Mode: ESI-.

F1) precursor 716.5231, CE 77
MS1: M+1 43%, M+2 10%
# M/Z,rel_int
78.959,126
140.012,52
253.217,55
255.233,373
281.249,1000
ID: Head-group and chain ions give phosphatidylethanolamine: PE 16:0_18:1, C39H76NO8P, [M-H]-. Double-bond positions are not determined. tR 2.1 min.
Assigned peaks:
- 281.249 C18H33O2-
- 255.233 C16H31O2-
- 253.217 C16H29O2-
- 140.012 C2H7NO4P-
- 78.959 O3P-

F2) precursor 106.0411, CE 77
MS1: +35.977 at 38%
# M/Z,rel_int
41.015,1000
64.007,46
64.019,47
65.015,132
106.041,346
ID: Composition C5H4N3-; not identified further. Possibly formed in the source. (p = 1.00). tR 2.1 min.
Assigned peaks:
- 106.041 C5H4N3- precursor
- 65.015 C3HN2-
- 64.019 C4H2N-

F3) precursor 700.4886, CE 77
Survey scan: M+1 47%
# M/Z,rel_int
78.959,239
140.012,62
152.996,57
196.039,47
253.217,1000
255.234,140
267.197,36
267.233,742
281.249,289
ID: PE 16:1_17:1, C38H72NO8P, [M-H]-; phosphatidylethanolamine by its class-specific fragments. Chain lengths come from the fragments; sn-positions and double-bond positions are open. tR 2.1 min.
Assigned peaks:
- 281.249 C18H33O2-
- 267.233 C17H31O2-
- 255.234 C16H31O2-
- 253.217 C16H29O2-
- 196.039 C5H11NO5P-
- 152.996 C3H6O5P-
- 140.012 C2H7NO4P-
- 78.959 O3P-

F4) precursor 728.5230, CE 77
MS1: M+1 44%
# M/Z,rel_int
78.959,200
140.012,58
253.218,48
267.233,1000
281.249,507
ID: Lipid: PE 17:1_18:1 (C40H76NO8P, [M-H]-). tR 2.1 min.
Assigned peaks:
- 281.249 C18H33O2-
- 267.233 C17H31O2-
- 253.218 C16H29O2-
- 140.012 C2H7NO4P-
- 78.959 O3P-

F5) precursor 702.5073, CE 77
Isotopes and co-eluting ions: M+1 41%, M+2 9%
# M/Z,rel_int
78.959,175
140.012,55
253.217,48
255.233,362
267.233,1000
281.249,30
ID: PE 16:0_17:1, C38H74NO8P, [M-H]-; phosphatidylethanolamine by its class-specific fragments. tR 2.1 min.
Assigned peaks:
- 267.233 C17H31O2-
- 255.233 C16H31O2-
- 253.217 C16H29O2-
- 140.012 C2H7NO4P-
- 78.959 O3P-

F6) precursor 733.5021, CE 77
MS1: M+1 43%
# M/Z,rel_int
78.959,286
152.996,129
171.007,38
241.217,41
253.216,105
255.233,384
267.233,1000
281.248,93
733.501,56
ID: Level 3: PG 16:0_17:1 | C39H75O10P | [M-H]-. Chain lengths come from the fragments; sn-positions and double-bond positions are open. tR 2.1 min.
Assigned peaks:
- 733.501 C39H74O10P- precursor
- 281.248 C18H33O2-
- 267.233 C17H31O2-
- 255.233 C16H31O2-
- 241.217 C15H29O2-
- 152.996 C3H6O5P-
- 78.959 O3P-

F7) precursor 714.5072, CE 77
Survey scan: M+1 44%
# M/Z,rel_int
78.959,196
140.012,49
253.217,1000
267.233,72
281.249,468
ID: Lipid: PE 16:1_18:1 (C39H74NO8P, [M-H]-). tR 2.1 min.
Assigned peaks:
- 281.249 C18H33O2-
- 267.233 C17H31O2-
- 253.217 C16H29O2-
- 140.012 C2H7NO4P-
- 78.959 O3P-

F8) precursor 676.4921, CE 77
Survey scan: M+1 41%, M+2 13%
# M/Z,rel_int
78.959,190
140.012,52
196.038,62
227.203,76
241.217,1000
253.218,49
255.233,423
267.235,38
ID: [M-H]- of PE 15:0_16:0, C36H72NO8P (rule-based lipid annotation). tR 2.1 min.
Assigned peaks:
- 255.233 C16H31O2-
- 253.218 C16H29O2-
- 241.217 C15H29O2-
- 196.038 C5H11NO5P-
- 140.012 C2H7NO4P-
- 78.959 O3P-

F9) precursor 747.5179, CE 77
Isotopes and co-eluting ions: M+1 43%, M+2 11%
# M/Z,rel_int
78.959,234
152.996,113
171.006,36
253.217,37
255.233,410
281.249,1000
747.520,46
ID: Level 3: PG 16:0_18:1 | C40H77O10P | [M-H]-. tR 2.1 min.
Assigned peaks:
- 747.520 C40H76O10P- precursor
- 281.249 C18H33O2-
- 255.233 C16H31O2-
- 152.996 C3H6O5P-
- 78.959 O3P-

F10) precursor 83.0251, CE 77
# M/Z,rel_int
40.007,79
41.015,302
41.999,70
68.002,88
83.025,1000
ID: C3H3N2O-; most likely C3H4N2O as [M-H]-. No structure assigned. (p = 0.98). tR 2.2 min.
Assigned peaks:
- 83.025 C3H3N2O- precursor
- 68.002 C2N2O-•
- 41.999 CNO-
Candidates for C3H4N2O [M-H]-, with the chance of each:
- 43% N-cyanoacetamide, CC(=O)NC#N
- 57% not listed

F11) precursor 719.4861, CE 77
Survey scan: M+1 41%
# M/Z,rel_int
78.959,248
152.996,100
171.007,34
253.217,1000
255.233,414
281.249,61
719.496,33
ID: PG 16:0_16:1, C38H73O10P, [M-H]-; phosphatidylglycerol (or its isomer BMP) by its class-specific fragments. tR 2.1 min.
Assigned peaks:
- 281.249 C18H33O2-
- 255.233 C16H31O2-
- 253.217 C16H29O2-
- 152.996 C3H6O5P-
- 78.959 O3P-

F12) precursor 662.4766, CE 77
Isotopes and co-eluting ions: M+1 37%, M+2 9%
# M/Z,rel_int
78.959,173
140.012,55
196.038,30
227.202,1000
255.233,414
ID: Lipid: PE 14:0_16:0 (C35H70NO8P, [M-H]-). tR 2.1 min.
Assigned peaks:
- 255.233 C16H31O2-
- 227.202 C14H27O2-
- 140.012 C2H7NO4P-
- 78.959 O3P-

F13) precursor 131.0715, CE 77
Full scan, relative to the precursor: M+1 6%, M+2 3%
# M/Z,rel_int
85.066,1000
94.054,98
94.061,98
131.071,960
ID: Composition C6H11O3-; not identified further. (p = 0.99). tR 2.1 min.
Assigned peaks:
- 131.071 C6H11O3- precursor
- 85.066 C5H9O-

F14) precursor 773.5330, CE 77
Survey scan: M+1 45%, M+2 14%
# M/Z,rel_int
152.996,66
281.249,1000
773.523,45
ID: C42H78O10P-; most likely C42H79O10P as [M-H]-. No structure assigned. Likely class: Glycerophospholipids. (p = 0.93). tR 2.1 min.
Assigned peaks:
- 281.249 C18H33O2-
- 152.996 C3H6O5P-

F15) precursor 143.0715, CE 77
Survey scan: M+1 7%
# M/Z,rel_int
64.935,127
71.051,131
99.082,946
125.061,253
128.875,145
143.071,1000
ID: C7H11O3-; most likely C7H12O3 as [M-H]-. No structure assigned. (p = 0.95). tR 2.1 min.
Assigned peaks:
- 143.071 C7H11O3- precursor
- 125.061 C7H9O2-
- 99.082 C6H11O-
- 71.051 C4H7O-
Candidates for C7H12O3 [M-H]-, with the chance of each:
- 37% 7-oxoheptanoic acid, O=CCCCCCC(=O)O
- 13% 5-Acetylvaleric Acid, CC(=O)CCCCC(=O)O
- 7% 3-formyl-4-methylpentanoic acid, CC(C)C(C=O)CC(=O)O
- 43% not listed

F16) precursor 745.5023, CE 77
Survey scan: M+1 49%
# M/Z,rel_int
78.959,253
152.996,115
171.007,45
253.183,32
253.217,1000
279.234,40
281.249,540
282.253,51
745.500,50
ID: Fragments are those of a phosphatidylglycerol (or its isomer BMP). Mass fits PG 16:1_18:1, C40H75O10P, as [M-H]-. Chain lengths come from the fragments; sn-positions and double-bond positions are open. tR 2.1 min.
Assigned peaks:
- 745.500 C40H74O10P- precursor
- 281.249 C18H33O2-
- 279.234 C18H31O2-
- 253.217 C16H29O2-
- 171.007 C3H8O6P-
- 152.996 C3H6O5P-
- 78.959 O3P-

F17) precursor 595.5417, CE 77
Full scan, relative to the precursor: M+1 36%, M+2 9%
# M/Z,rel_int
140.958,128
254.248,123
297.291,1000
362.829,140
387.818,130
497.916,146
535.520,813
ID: C36H71N2O4-; most likely C34H68N2O2 as [M+CH3COO]-. No structure assigned. (p = 0.96). tR 2.1 min.
Assigned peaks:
- 535.520 C34H67N2O2-
- 297.291 C18H37N2O-
Candidates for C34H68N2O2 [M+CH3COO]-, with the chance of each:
- 50% N-[2-(hexadecanoylamino)ethyl]hexadecanamide, CCCCCCCCCCCCCCCC(=O)NCCNC(=O)CCCCCCCCCCCCCCC
- 5% N-[4-(tetradecanoylamino)butyl]hexadecanamide, CCCCCCCCCCCCCCCC(=O)NCCCCNC(=O)CCCCCCCCCCCCC
- 45% not listed

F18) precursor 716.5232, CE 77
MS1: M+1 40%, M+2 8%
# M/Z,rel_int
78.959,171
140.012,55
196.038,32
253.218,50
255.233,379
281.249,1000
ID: Lipid: PE 16:0_18:1 (C39H76NO8P, [M-H]-). tR 2.2 min.
Assigned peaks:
- 281.249 C18H33O2-
- 255.233 C16H31O2-
- 253.218 C16H29O2-
- 140.012 C2H7NO4P-
- 78.959 O3P-

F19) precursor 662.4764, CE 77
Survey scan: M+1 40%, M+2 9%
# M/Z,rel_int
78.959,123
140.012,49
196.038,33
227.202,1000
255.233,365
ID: Level 3: PE 14:0_16:0 | C35H70NO8P | [M-H]-. tR 2.1 min.
Assigned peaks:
- 255.233 C16H31O2-
- 227.202 C14H27O2-
- 140.012 C2H7NO4P-
- 78.959 O3P-

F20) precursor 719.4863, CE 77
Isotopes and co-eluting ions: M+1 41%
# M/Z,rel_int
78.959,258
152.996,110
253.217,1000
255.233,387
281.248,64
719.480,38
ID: PG 16:0_16:1, C38H73O10P, [M-H]-; phosphatidylglycerol (or its isomer BMP) by its class-specific fragments. tR 2.1 min.
Assigned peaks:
- 719.480 C38H72O10P- precursor
- 281.248 C18H33O2-
- 255.233 C16H31O2-
- 253.217 C16H29O2-
- 152.996 C3H6O5P-
- 78.959 O3P-

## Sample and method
Organism or sample type: Escherichia coli
Instrument: Thermo Orbitrap Exploris 240
Dose: 4x MIC
Time: 2 h
Material: bacterial cell pellet
Strain: clinical isolate
Title: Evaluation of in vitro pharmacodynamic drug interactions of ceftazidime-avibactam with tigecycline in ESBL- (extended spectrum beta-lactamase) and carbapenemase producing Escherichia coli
